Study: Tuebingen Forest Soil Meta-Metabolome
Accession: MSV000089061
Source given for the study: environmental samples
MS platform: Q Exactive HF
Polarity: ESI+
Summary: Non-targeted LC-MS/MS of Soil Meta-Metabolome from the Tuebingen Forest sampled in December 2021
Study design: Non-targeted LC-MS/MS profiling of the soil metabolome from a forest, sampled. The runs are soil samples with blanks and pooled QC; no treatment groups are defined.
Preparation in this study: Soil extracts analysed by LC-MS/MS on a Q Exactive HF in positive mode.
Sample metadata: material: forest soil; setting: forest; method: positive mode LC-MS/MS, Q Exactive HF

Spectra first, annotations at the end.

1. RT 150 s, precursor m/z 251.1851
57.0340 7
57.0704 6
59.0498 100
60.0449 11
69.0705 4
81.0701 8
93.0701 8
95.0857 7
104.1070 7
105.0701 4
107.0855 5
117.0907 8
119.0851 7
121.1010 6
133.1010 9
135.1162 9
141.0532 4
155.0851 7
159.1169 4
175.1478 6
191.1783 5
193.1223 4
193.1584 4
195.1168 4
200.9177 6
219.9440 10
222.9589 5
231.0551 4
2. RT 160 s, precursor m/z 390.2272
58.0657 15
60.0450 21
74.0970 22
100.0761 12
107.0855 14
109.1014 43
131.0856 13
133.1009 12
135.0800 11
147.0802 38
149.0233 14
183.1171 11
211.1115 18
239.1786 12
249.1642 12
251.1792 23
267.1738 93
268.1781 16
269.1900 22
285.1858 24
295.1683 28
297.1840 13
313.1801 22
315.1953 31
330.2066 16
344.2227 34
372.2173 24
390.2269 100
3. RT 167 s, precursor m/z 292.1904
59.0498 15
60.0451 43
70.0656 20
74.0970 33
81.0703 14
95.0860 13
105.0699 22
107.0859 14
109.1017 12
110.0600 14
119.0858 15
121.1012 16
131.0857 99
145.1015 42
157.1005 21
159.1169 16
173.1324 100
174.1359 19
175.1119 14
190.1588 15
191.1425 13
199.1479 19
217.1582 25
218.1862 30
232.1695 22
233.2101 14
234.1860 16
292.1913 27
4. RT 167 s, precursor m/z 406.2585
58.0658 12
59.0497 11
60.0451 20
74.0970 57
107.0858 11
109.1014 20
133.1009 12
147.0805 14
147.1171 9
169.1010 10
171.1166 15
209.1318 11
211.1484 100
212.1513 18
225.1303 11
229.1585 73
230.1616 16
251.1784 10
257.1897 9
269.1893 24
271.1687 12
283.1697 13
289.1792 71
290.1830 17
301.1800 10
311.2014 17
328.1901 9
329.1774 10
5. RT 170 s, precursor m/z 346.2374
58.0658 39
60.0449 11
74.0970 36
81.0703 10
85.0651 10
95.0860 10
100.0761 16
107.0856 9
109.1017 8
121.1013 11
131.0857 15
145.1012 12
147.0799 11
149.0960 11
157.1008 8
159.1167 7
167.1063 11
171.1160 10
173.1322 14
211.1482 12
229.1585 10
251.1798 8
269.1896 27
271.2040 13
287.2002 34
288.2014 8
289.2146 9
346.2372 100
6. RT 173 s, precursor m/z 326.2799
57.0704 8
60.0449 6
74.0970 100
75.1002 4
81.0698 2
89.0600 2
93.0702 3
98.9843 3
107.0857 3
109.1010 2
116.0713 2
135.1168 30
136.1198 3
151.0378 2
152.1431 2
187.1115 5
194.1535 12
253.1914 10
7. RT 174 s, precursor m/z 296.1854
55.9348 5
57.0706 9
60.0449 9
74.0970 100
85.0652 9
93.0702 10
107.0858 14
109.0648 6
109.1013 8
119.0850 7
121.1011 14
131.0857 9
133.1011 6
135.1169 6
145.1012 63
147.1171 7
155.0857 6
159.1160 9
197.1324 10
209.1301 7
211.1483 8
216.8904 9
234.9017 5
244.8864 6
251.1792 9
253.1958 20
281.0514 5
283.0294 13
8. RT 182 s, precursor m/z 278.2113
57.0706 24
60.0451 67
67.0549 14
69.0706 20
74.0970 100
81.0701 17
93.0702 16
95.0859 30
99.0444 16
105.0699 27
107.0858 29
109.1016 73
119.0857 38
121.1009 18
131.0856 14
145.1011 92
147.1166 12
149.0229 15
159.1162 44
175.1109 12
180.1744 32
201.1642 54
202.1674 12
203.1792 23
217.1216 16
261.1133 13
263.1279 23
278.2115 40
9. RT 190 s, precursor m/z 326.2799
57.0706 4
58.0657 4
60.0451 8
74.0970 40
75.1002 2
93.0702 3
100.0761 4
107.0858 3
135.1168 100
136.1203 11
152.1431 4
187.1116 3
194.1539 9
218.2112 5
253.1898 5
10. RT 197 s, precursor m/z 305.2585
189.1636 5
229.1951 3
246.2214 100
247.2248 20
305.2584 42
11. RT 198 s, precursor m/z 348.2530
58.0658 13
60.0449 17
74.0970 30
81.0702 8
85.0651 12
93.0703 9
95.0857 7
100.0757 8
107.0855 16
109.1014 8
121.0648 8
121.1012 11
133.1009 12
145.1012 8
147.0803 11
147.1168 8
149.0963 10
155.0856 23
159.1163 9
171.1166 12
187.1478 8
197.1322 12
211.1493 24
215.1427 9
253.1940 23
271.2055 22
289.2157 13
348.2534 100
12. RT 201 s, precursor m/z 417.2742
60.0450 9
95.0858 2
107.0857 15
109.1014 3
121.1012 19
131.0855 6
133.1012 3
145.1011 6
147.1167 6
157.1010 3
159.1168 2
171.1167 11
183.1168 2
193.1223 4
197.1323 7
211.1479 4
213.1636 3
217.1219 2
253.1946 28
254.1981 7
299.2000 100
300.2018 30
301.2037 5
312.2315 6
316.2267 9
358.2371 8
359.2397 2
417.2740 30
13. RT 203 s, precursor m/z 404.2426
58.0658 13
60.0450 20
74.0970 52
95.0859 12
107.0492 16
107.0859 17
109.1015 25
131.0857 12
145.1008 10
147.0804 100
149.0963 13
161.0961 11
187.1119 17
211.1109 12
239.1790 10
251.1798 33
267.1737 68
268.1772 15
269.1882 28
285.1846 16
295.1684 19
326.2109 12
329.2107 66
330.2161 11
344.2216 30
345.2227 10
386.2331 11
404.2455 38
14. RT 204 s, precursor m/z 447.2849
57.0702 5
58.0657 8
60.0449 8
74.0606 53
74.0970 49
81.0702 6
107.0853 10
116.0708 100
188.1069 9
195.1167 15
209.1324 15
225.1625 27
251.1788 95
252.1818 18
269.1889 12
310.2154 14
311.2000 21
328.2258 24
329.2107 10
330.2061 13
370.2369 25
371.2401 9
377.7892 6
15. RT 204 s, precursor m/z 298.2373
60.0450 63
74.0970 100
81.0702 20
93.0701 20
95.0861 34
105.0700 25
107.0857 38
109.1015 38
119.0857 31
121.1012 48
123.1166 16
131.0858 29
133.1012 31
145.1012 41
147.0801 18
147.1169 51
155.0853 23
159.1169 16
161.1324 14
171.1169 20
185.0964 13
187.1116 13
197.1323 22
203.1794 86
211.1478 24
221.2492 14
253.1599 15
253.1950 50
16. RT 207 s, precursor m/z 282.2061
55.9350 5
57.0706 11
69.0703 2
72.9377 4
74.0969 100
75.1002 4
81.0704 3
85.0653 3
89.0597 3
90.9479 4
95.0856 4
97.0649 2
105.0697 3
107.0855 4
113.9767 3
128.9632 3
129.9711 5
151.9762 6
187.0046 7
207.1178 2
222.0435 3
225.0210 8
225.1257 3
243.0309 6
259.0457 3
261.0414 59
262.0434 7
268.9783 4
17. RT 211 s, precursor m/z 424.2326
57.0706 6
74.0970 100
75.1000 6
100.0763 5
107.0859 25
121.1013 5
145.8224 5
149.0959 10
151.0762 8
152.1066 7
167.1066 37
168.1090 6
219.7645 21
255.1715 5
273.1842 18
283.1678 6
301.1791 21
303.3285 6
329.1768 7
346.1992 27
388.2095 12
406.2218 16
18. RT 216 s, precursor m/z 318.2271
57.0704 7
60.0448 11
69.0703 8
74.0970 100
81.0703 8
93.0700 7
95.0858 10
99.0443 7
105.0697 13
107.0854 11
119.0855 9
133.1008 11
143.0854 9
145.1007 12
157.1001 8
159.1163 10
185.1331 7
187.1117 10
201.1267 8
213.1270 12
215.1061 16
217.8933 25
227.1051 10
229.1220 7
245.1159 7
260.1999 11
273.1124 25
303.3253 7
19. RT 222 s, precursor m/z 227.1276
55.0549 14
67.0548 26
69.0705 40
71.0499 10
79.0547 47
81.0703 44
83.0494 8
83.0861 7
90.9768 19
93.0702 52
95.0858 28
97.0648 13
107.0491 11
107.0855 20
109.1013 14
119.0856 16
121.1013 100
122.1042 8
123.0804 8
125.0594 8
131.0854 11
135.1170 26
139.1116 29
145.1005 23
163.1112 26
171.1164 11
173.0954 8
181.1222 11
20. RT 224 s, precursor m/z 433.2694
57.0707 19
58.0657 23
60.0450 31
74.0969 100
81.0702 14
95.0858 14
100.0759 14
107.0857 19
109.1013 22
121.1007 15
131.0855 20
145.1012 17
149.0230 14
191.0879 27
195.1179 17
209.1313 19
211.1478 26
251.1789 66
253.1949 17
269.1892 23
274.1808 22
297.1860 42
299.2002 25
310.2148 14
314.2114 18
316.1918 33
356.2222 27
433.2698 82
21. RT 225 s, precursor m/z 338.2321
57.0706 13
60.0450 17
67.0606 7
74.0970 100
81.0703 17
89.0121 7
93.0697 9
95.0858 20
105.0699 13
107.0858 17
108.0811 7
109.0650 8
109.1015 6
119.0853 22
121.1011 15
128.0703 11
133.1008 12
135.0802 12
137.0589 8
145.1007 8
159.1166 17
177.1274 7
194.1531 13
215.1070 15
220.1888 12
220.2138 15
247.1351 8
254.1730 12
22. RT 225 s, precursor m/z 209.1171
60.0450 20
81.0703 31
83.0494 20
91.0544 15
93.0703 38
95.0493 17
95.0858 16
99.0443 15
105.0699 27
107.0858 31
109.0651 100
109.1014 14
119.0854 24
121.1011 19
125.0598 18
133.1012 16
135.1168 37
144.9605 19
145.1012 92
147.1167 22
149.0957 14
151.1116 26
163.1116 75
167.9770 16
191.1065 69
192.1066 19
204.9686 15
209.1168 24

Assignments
1 (251.1851): Ion C12H27O5+, likely [M+H]+ of C12H26O5; structure open. Estimated probability 0.90.
Peak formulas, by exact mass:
57.0340 C3H5O+
57.0704 C4H9+
59.0498 C3H7O+
69.0705 C5H9+
81.0701 C6H9+
93.0701 C7H9+
95.0857 C7H11+
105.0701 C8H9+
107.0855 C8H11+
117.0907 C6H13O2+
119.0851 C9H11+
Structure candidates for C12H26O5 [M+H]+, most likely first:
Tetrapropylene glycol, CC(O)COC(C)COC(C)COC(C)CO, p=38%
CC(O)COC(C)COCC(C)OCC(C)O, p=4%
3-[3-[3-(3-hydroxypropoxy)propoxy]propoxy]propan-1-ol, OCCCOCCCOCCCOCCCO, p=3%
something else, p=55%
2 (390.2272): Ion formula C22H32NO5+; adduct and structure open. Estimated probability 0.99.
Peak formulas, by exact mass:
58.0657 C3H8N+
60.0450 C2H6NO+
74.0970 C4H12N+
100.0761 C5H10NO+
107.0855 C8H11+
109.1014 C8H13+
135.0800 C9H11O+
147.0802 C10H11O+
149.0233 C8H5O3+
183.1171 C14H15+
211.1115 C15H15O+
239.1786 C18H23+
249.1642 C19H21+
251.1792 C19H23+
267.1738 C19H23O+
269.1900 C19H25O+
285.1858 C19H25O2+
313.1801 C20H25O3+ loss of C2H7NO2
315.1953 C20H27O3+ loss of C2H5NO2
330.2066 C20H28NO3+ loss of C2H4O2
344.2227 C21H30NO3+ loss of CH2O2
372.2173 C22H30NO4+ loss of H2O
390.2269 C22H32NO5+ precursor
3 (292.1904): Ion formula C17H26NO3+; adduct and structure open.
Peak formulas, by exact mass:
59.0498 C3H7O+
60.0451 C2H6NO+
70.0656 C4H8N+
74.0970 C4H12N+
81.0703 C6H9+
95.0860 C7H11+
105.0699 C8H9+
107.0859 C8H11+
109.1017 C8H13+
110.0600 C6H8NO+
119.0858 C9H11+
157.1005 C12H13+
175.1119 C12H15O+
190.1588 C13H20N+
191.1425 C13H19O+
199.1479 C15H19+ loss of C2H7NO3
217.1582 C15H21O+ loss of C2H5NO2
232.1695 C15H22NO+ loss of C2H4O2
234.1860 C15H24NO+ loss of C2H2O2
292.1913 C17H26NO3+ precursor
4 (406.2585): Ion formula C23H36NO5+; adduct and structure open. Estimated probability 0.99.
Peak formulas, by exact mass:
59.0497 C3H7O+
107.0858 C8H11+
109.1014 C8H13+
147.0805 C10H11O+
169.1010 C13H13+
171.1166 C13H15+
209.1318 C16H17+
211.1484 C16H19+
229.1585 C16H21O+
257.1897 C18H25O+
269.1893 C19H25O+
271.1687 C18H23O2+
289.1792 C18H25O3+
301.1800 C19H25O3+
311.2014 C21H27O2+ loss of C2H9NO3
328.1901 C20H26NO3+ loss of C3H10O2
5 (346.2374): Ion formula C21H32NO3+; adduct and structure open. Estimated probability 0.99.
Peak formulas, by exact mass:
58.0658 C3H8N+
60.0449 C2H6NO+
74.0970 C4H12N+
81.0703 C6H9+
85.0651 C5H9O+
95.0860 C7H11+
100.0761 C5H10NO+
107.0856 C8H11+
109.1017 C8H13+
147.0799 C10H11O+
149.0960 C10H13O+
157.1008 C12H13+
167.1063 C10H15O2+
171.1160 C13H15+
211.1482 C16H19+
229.1585 C16H21O+
251.1798 C19H23+ loss of C2H9NO3
269.1896 C19H25O+ loss of C2H7NO2
287.2002 C19H27O2+ loss of C2H5NO
346.2372 C21H32NO3+ precursor
6 (326.2799): Not annotated.
7 (296.1854): Ion formula C16H26NO4+; adduct and structure open. Estimated probability 0.99.
Peak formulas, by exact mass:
57.0706 C4H9+
60.0449 C2H6NO+
74.0970 C4H12N+
85.0652 C5H9O+
93.0702 C7H9+
107.0858 C8H11+
109.0648 C7H9O+
109.1013 C8H13+
119.0850 C9H11+
155.0857 C12H11+
197.1324 C15H17+ loss of CH9NO4
8 (278.2113): Ion formula C17H28NO2+; adduct and structure open.
Peak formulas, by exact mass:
57.0706 C4H9+
60.0451 C2H6NO+
67.0549 C5H7+
69.0706 C5H9+
74.0970 C4H12N+
81.0701 C6H9+
93.0702 C7H9+
95.0859 C7H11+
99.0444 C5H7O2+
105.0699 C8H9+
107.0858 C8H11+
109.1016 C8H13+
119.0857 C9H11+
175.1109 C12H15O+
180.1744 C12H22N+ loss of C5H6O2
201.1642 C15H21+ loss of C2H7NO2
203.1792 C15H23+ loss of C2H5NO2
278.2115 C17H28NO2+ precursor
9 (326.2799): Unknown.
10 (305.2585): Ion C19H33N2O+, likely [M+H]+ of C19H32N2O; structure open. Estimated probability 0.74.
Peak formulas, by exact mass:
189.1636 C14H21+
246.2214 C17H28N+ loss of C2H5NO
305.2584 C19H33N2O+ precursor
11 (348.2530): Ion formula C21H34NO3+; adduct and structure open.
Peak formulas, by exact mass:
58.0658 C3H8N+
60.0449 C2H6NO+
74.0970 C4H12N+
81.0702 C6H9+
85.0651 C5H9O+
93.0703 C7H9+
95.0857 C7H11+
100.0757 C5H10NO+
107.0855 C8H11+
109.1014 C8H13+
121.0648 C8H9O+
147.0803 C10H11O+
149.0963 C10H13O+
155.0856 C12H11+
171.1166 C13H15+
187.1478 C14H19+
215.1427 C15H19O+
271.2055 C19H27O+ loss of C2H7NO2
289.2157 C19H29O2+ loss of C2H5NO
348.2534 C21H34NO3+ precursor
12 (417.2742): Ion formula C24H37N2O4+; adduct and structure open. Another ion of the same compound would help confirm this. Estimated probability 0.90.
Peak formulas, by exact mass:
60.0450 C2H6NO+
107.0857 C8H11+
171.1167 C13H15+
193.1223 C12H17O2+
197.1323 C15H17+
253.1946 C19H25+
299.2000 C20H27O2+
312.2315 C21H30NO+
316.2267 C20H30NO2+
358.2371 C22H32NO3+ loss of C2H5NO
417.2740 C24H37N2O4+ precursor
13 (404.2426): Ion formula C23H34NO5+; adduct and structure open. Estimated probability 0.94.
Peak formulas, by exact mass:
58.0658 C3H8N+
60.0450 C2H6NO+
74.0970 C4H12N+
95.0859 C7H11+
107.0492 C7H7O+
107.0859 C8H11+
109.1015 C8H13+
147.0804 C10H11O+
149.0963 C10H13O+
161.0961 C11H13O+
187.1119 C13H15O+
211.1109 C15H15O+
239.1790 C18H23+
251.1798 C19H23+
267.1737 C19H23O+
285.1846 C19H25O2+
295.1684 C20H23O2+
326.2109 C21H28NO2+ loss of C2H6O3
329.2107 C21H29O3+ loss of C2H5NO2
344.2216 C21H30NO3+ loss of C2H4O2
386.2331 C23H32NO4+ loss of H2O
404.2455 C23H34NO5+ precursor
14 (447.2849): Ion formula C25H39N2O5+; adduct and structure open. Another ion of the same compound would help confirm this. Estimated probability 0.90.
Peak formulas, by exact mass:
57.0702 C4H9+
58.0657 C3H8N+
60.0449 C2H6NO+
74.0606 C3H8NO+
74.0970 C4H12N+
81.0702 C6H9+
107.0853 C8H11+
116.0708 C5H10NO2+
188.1069 C12H14NO+
195.1167 C15H15+
209.1324 C16H17+
251.1788 C19H23+
311.2000 C21H27O2+
329.2107 C21H29O3+
330.2061 C20H28NO3+
370.2369 C23H32NO3+ loss of C2H7NO2
15 (298.2373): Ion formula C17H32NO3+; adduct and structure open.
Peak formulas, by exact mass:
81.0702 C6H9+
93.0701 C7H9+
95.0861 C7H11+
105.0700 C8H9+
107.0857 C8H11+
109.1015 C8H13+
119.0857 C9H11+
147.0801 C10H11O+
155.0853 C12H11+
161.1324 C12H17+
203.1794 C15H23+ loss of C2H9NO3
16 (282.2061): Ion formula C16H28NO3+; adduct and structure open. Estimated probability 0.99.
Peak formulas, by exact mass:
57.0706 C4H9+
95.0856 C7H11+
17 (424.2326): Ion formula C22H34NO7+; adduct and structure open. Estimated probability 0.99.
Peak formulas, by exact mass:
57.0706 C4H9+
74.0970 C4H12N+
100.0763 C5H10NO+
107.0859 C8H11+
149.0959 C10H13O+
151.0762 C9H11O2+
152.1066 C9H14NO+
167.1066 C10H15O2+
273.1842 C18H25O2+
301.1791 C19H25O3+
406.2218 C22H32NO6+ loss of H2O
18 (318.2271): Ion formula C16H32NO5+; adduct and structure open. Another ion of the same compound would help confirm this.
Peak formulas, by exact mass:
57.0704 C4H9+
60.0448 C2H6NO+
69.0703 C5H9+
74.0970 C4H12N+
81.0703 C6H9+
93.0700 C7H9+
95.0858 C7H11+
99.0443 C5H7O2+
105.0697 C8H9+
107.0854 C8H11+
119.0855 C9H11+
143.0854 C11H11+
185.1331 C14H17+
187.1117 C13H15O+
201.1267 C14H17O+
19 (227.1276): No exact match. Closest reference: Dodecanedioic acid, O=C(O)CCCCCCCCCCC(=O)O ([M+H]+ 231.1591), shifted by -4.0313 (-H4). (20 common, 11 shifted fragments) So [M+H]+ of C12H18O4. The link is tentative.
Peak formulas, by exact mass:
55.0549 C4H7+
67.0548 C5H7+
69.0705 C5H9+
71.0499 C4H7O+
79.0547 C6H7+
81.0703 C6H9+
83.0494 C5H7O+
83.0861 C6H11+
93.0702 C7H9+
95.0858 C7H11+
97.0648 C6H9O+
107.0491 C7H7O+
107.0855 C8H11+
109.1013 C8H13+
119.0856 C9H11+
125.0594 C7H9O2+
163.1112 C11H15O+ loss of CH2O2 + H2O
173.0954 C12H13O+ loss of 3 H2O
181.1222 C11H17O2+ loss of CH2O2
20 (433.2694): Ion formula C24H37N2O5+; adduct and structure open. Another ion of the same compound would help confirm this. Estimated probability 0.97.
Peak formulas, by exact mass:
57.0707 C4H9+
58.0657 C3H8N+
60.0450 C2H6NO+
74.0969 C4H12N+
81.0702 C6H9+
95.0858 C7H11+
100.0759 C5H10NO+
107.0857 C8H11+
109.1013 C8H13+
149.0230 C8H5O3+
195.1179 C15H15+
211.1478 C16H19+
251.1789 C19H23+
253.1949 C19H25+
269.1892 C19H25O+
274.1808 C17H24NO2+
297.1860 C20H25O2+
299.2002 C20H27O2+
310.2148 C18H30O4+•
314.2114 C20H28NO2+
316.1918 C19H26NO3+
356.2222 C22H30NO3+ loss of C2H7NO2
433.2698 C24H37N2O5+ precursor
21 (338.2321): Ion formula C19H32NO4+; adduct and structure open. Estimated probability 1.00.
Peak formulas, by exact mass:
57.0706 C4H9+
60.0450 C2H6NO+
74.0970 C4H12N+
81.0703 C6H9+
93.0697 C7H9+
95.0858 C7H11+
105.0699 C8H9+
107.0858 C8H11+
108.0811 C7H10N+
109.0650 C7H9O+
109.1015 C8H13+
119.0853 C9H11+
128.0703 C6H10NO2+
135.0802 C9H11O+
137.0589 C8H9O2+
177.1274 C12H17O+
194.1531 C12H20NO+
22 (209.1171): Precursor ion composition C12H17O3+; no structure assigned.
Peak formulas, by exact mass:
81.0703 C6H9+
83.0494 C5H7O+
91.0544 C7H7+
93.0703 C7H9+
95.0493 C6H7O+
95.0858 C7H11+
99.0443 C5H7O2+
105.0699 C8H9+
107.0858 C8H11+
109.0651 C7H9O+
109.1014 C8H13+
119.0854 C9H11+ loss of C3H6O3
125.0598 C7H9O2+ loss of C5H8O
149.0957 C10H13O+ loss of C2H4O2
151.1116 C10H15O+ loss of C2H2O2
163.1116 C11H15O+ loss of CH2O2
191.1065 C12H15O2+ loss of H2O
209.1168 C12H17O3+ precursor
